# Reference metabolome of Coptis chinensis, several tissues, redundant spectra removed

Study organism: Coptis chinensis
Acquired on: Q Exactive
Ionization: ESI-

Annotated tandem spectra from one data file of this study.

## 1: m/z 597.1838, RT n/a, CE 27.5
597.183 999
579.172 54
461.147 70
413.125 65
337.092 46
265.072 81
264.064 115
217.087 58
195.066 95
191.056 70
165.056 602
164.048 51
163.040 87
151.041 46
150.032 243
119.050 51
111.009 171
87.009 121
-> The ion is C27H33O15-.
Fragment ions: 87.009 = C3H3O3- | 111.009 = C5H3O3- | 119.050 = C8H7O- | 150.032 = C8H6O3-• | 151.041 = C8H7O3- | 163.040 = C9H7O3- | 165.056 = C9H9O3- | 191.056 = C7H11O6- | 195.066 = C10H11O4- | 217.087 = C13H13O3- | 264.064 = C13H12O6-• | 265.072 = C13H13O6- | 337.092 = C16H17O8- | 413.125 = C22H21O8- | 461.147 = C23H25O10- | 579.172 = C27H31O14- | 597.183 = C27H33O15- (precursor)

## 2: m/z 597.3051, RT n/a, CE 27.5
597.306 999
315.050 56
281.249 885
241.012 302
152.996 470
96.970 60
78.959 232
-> lysophosphatidylinositol; LPI 18:1; C27H51O12P; [M-H]-. Double-bond position and branching are not determined.
Fragment ions: 78.959 = O3P- | 96.970 = H2O4P- | 152.996 = C3H6O5P- | 241.012 = C6H10O8P- | 281.249 = C18H33O2- | 597.306 = C27H50O12P- (precursor)

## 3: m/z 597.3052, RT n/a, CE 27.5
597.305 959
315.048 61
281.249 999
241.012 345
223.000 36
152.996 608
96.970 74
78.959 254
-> lysophosphatidylinositol; LPI 18:1; C27H51O12P; [M-H]-.
Fragment ions: 78.959 = O3P- | 96.970 = H2O4P- | 152.996 = C3H6O5P- | 241.012 = C6H10O8P- | 281.249 = C18H33O2- | 315.048 = C9H16O10P- | 597.305 = C27H50O12P- (precursor)

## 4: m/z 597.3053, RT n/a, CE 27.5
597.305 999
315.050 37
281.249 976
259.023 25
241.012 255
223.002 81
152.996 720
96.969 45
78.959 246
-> Level 3: LPI 18:1 | C27H51O12P | [M-H]-.
Fragment ions: 78.959 = O3P- | 96.969 = H2O4P- | 152.996 = C3H6O5P- | 223.002 = C6H8O7P- | 241.012 = C6H10O8P- | 281.249 = C18H33O2- | 597.305 = C27H50O12P- (precursor)

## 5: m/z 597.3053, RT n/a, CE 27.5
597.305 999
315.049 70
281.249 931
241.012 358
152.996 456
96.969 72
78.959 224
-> Fragments are those of a lysophosphatidylinositol. Mass fits LPI 18:1, C27H51O12P, as [M-H]-. Double-bond position and branching are not determined.
Fragment ions: 78.959 = O3P- | 96.969 = H2O4P- | 152.996 = C3H6O5P- | 241.012 = C6H10O8P- | 281.249 = C18H33O2- | 315.049 = C9H16O10P- | 597.305 = C27H50O12P- (precursor)

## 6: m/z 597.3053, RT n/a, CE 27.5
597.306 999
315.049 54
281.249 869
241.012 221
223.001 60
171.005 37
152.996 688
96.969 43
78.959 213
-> LPI 18:1, C27H51O12P, [M-H]-; lysophosphatidylinositol by its class-specific fragments.
Fragment ions: 78.959 = O3P- | 96.969 = H2O4P- | 152.996 = C3H6O5P- | 223.001 = C6H8O7P- | 241.012 = C6H10O8P- | 281.249 = C18H33O2- | 315.049 = C9H16O10P- | 597.306 = C27H50O12P- (precursor)

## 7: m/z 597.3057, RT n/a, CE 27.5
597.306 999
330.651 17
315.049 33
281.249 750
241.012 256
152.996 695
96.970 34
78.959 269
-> Fragments are those of a lysophosphatidylinositol. Mass fits LPI 18:1, C27H51O12P, as [M-H]-. The chain is known only by its carbons and double bonds.
Fragment ions: 78.959 = O3P- | 96.970 = H2O4P- | 152.996 = C3H6O5P- | 241.012 = C6H10O8P- | 281.249 = C18H33O2- | 315.049 = C9H16O10P- | 597.306 = C27H50O12P- (precursor)

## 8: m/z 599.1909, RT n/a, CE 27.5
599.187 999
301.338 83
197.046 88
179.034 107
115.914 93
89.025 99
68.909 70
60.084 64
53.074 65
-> Not annotated.

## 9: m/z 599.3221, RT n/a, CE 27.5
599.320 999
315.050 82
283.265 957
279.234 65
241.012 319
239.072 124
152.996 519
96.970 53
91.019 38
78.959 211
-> Fragments are those of a lysophosphatidylinositol. Mass fits LPI 18:0, C27H53O12P, as [M-H]-.
Fragment ions: 78.959 = O3P- | 96.970 = H2O4P- | 152.996 = C3H6O5P- | 239.072 = C15H11O3- | 241.012 = C6H10O8P- | 279.234 = C18H31O2- | 283.265 = C18H35O2- | 599.320 = C27H52O12P- (precursor)

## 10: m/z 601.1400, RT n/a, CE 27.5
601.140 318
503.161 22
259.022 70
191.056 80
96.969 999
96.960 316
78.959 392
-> Unassigned.

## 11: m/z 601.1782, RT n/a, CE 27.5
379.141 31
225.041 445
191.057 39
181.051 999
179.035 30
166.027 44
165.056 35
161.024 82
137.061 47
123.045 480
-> The ion is C26H33O16-.
Fragment ions: 123.045 = C7H7O2- | 137.061 = C8H9O2- | 161.024 = C9H5O3- | 181.051 = C9H9O4- | 225.041 = C10H9O6-

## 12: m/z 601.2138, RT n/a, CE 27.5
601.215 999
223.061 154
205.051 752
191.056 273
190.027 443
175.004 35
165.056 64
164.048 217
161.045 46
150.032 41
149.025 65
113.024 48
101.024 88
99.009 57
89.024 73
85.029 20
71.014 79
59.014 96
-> The ion is C27H37O15-.
Fragment ions: 59.014 = C2H3O2- | 71.014 = C3H3O2- | 89.024 = C3H5O3- | 99.009 = C4H3O3- | 101.024 = C4H5O3- | 113.024 = C5H5O3- | 149.025 = C8H5O3- | 161.045 = C6H9O5- | 164.048 = C9H8O3-• | 165.056 = C9H9O3- | 190.027 = C10H6O4-• | 191.056 = C7H11O6- | 205.051 = C11H9O4- | 223.061 = C11H11O5- | 601.215 = C27H37O15- (precursor)

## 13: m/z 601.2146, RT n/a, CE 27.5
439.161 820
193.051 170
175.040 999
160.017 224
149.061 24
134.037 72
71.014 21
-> Likely formula C27H38O15 ([M-H]-, ion C27H37O15-).
Fragment ions: 175.040 = C10H7O3- | 193.051 = C10H9O4- | 439.161 = C21H27O10-

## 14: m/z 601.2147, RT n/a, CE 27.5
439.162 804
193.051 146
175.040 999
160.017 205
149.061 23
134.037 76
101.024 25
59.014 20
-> Likely formula C27H38O15 ([M-H]-, ion C27H37O15-).
Fragment ions: 175.040 = C10H7O3- | 193.051 = C10H9O4- | 439.162 = C21H27O10-

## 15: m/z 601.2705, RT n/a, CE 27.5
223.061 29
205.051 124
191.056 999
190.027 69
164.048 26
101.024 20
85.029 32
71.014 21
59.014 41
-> No confident match or formula.

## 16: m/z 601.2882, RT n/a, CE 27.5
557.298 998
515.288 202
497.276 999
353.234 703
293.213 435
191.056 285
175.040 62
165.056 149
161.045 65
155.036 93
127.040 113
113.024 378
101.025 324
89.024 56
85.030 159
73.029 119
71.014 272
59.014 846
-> Likely formula C29H46O13 ([M-H]-, ion C29H45O13-).
Fragment ions: 59.014 = C2H3O2- | 71.014 = C3H3O2- | 73.029 = C3H5O2- | 85.030 = C4H5O2- | 89.024 = C3H5O3- | 101.025 = C4H5O3- | 113.024 = C5H5O3- | 127.040 = C6H7O3- | 155.036 = C7H7O4- | 161.045 = C6H9O5- | 165.056 = C9H9O3- | 175.040 = C10H7O3- | 191.056 = C7H11O6- | 293.213 = C18H29O3- | 353.234 = C20H33O5- | 497.276 = C26H41O9- | 515.288 = C26H43O10- | 557.298 = C28H45O11-

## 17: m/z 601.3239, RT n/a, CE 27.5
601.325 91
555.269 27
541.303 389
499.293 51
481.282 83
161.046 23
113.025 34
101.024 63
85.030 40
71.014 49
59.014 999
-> The ion is C30H49O12-.
Fragment ions: 59.014 = C2H3O2- | 71.014 = C3H3O2- | 85.030 = C4H5O2- | 101.024 = C4H5O3- | 481.282 = C26H41O8- | 499.293 = C26H43O9- | 541.303 = C28H45O10- | 601.325 = C30H49O12- (precursor)

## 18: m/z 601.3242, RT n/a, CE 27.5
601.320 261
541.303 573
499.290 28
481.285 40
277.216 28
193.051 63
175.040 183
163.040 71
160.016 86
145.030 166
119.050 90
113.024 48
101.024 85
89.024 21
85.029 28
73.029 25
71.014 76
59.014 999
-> The ion is C30H49O12-.
Fragment ions: 59.014 = C2H3O2- | 71.014 = C3H3O2- | 101.024 = C4H5O3- | 113.024 = C5H5O3- | 119.050 = C8H7O- | 145.030 = C9H5O2- | 163.040 = C9H7O3- | 175.040 = C10H7O3- | 193.051 = C10H9O4- | 541.303 = C28H45O10- | 601.320 = C30H49O12- (precursor)

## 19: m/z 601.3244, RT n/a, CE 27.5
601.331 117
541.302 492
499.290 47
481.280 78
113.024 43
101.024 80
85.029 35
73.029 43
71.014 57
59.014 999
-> The ion is C30H49O12-.
Fragment ions: 59.014 = C2H3O2- | 71.014 = C3H3O2- | 73.029 = C3H5O2- | 101.024 = C4H5O3- | 113.024 = C5H5O3- | 481.280 = C26H41O8- | 499.290 = C26H43O9- | 541.302 = C28H45O10-

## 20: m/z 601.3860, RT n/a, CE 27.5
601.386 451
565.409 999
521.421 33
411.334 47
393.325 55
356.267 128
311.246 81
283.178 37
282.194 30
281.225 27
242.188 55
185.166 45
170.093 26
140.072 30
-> Not annotated.
